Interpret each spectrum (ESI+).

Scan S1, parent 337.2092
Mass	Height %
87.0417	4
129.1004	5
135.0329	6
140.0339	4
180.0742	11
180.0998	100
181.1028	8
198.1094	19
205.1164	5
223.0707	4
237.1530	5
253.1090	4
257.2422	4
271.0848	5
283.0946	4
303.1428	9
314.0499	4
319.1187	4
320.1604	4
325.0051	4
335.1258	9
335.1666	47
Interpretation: Assigned ions: 198.1094 C8H17NNaO3+, 180.0998 C8H15NNaO2+, 140.0339 C6H6NO3+. The ion is C16H30N2NaO4+. Retention time: 2.2 min.

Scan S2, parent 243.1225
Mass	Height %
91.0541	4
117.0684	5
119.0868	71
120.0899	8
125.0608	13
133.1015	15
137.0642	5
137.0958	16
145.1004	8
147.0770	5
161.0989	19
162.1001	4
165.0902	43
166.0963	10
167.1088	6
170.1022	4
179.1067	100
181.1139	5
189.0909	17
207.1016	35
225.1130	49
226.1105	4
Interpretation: Peaks explained: 225.1130 C12H17O4+, 207.1016 C12H15O3+, 179.1067 C11H15O2+, 165.0902 C10H13O2+. Ion C12H19O5+, likely [M+H]+ of C12H18O5; structure open. Retention time: 2.7 min.
Chance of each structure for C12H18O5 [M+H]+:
- 0.10 O=C(O)CCC12CCCCC1(O)OC(=O)CC2
- 0.09 O=C(O)CCC1(CCC(=O)O)CCCCC1=O
- 0.07 O=C(O)CCCCC1C(=O)CCC1CC(=O)O (in silico)
- 0.05 CC1CCC(CC(=O)O)C(CCC(=O)O)C1=O
- 0.04 3-[3-(2-carboxyethyl)-2-oxocyclohexyl]propanoic acid, O=C(O)CCC1CCCC(CCC(=O)O)C1=O
- 0.65 other

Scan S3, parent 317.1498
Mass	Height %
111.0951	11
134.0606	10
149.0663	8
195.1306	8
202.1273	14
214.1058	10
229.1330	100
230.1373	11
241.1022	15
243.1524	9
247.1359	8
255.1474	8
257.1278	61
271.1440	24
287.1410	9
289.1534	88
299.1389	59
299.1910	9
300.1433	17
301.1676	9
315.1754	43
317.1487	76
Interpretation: Fragments: 289.1534 C16H21N2O3+, 229.1330 C14H17N2O+. Ion C17H21N2O4+, likely [M+H]+ of C17H20N2O4; structure open. Retention time: 4.0 min.

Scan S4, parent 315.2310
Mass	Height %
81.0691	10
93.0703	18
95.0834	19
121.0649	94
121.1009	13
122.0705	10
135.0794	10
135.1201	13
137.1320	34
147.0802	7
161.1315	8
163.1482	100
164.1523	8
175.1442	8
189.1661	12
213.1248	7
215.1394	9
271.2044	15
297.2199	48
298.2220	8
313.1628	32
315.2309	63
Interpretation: Peaks explained: 297.2199 C21H29O+, 271.2044 C19H27O+, 163.1482 C12H19+, 137.1320 C10H17+, 121.0649 C8H9O+, 93.0703 C7H9+. Ion C21H31O2+, likely [M+H]+ of C21H30O2; structure open. Class: Steroids and steroid derivatives. Retention time: 4.8 min.
Chance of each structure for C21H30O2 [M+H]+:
- 0.11 CC(O)C1CCC2C3CCC4=CC(=O)C=CC4(C)C3CCC12C (in silico)
- 0.06 CCC1(O)CCC2C3CCC4=CC(=O)C=CC4(C)C3CCC21C
- 0.83 other

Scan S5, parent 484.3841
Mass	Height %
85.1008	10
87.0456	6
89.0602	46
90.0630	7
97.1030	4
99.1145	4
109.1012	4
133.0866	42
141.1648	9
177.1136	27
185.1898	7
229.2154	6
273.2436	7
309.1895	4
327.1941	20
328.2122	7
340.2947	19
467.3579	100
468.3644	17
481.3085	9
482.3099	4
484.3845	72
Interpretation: Assigned ions: 467.3579 C24H51O8+, 89.0602 C4H9O2+. The ion is C24H54NO8+. Retention time: 5.9 min.

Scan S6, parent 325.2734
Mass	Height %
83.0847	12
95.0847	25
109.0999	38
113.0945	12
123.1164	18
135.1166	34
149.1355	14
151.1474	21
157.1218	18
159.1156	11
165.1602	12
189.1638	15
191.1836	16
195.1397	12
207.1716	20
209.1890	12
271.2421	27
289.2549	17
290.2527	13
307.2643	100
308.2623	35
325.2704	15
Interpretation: Assigned ions: 307.2643 C20H35O2+, 271.2421 C20H31+, 151.1474 C11H19+, 135.1166 C10H15+, 109.0999 C8H13+, 95.0847 C7H11+. The ion is C20H37O3+. Retention time: 6.1 min.

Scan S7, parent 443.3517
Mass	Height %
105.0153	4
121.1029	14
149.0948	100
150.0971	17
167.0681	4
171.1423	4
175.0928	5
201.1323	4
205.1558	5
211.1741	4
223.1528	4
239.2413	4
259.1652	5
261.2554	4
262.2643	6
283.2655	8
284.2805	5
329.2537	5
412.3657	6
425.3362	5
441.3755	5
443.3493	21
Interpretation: Main product ions: 261.2554 C19H33+, 149.0948 C10H13O+. The ion is C29H47O3+. Retention time: 7.4 min.

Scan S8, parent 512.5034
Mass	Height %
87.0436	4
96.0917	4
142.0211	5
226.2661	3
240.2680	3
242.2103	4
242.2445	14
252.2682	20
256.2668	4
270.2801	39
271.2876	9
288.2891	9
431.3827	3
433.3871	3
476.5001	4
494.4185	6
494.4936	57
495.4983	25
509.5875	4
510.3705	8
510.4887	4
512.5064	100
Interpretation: Peaks explained: 494.4936 C32H64NO2+, 288.2891 C17H38NO2+, 270.2801 C17H36NO+, 252.2682 C17H34N+, 242.2103 C14H28NO2+, 87.0436 C4H7O2+. Ion C32H66NO3+, likely [M+H]+ of C32H65NO3; structure open. Retention time: 9.4 min.

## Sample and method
Organism: Homo sapiens
Instrument: maXis
Study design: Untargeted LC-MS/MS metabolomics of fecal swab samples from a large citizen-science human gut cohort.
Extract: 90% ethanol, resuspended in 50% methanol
Clinical group: healthy
Material: feces
Study: AmericanGut3K dataset
Repository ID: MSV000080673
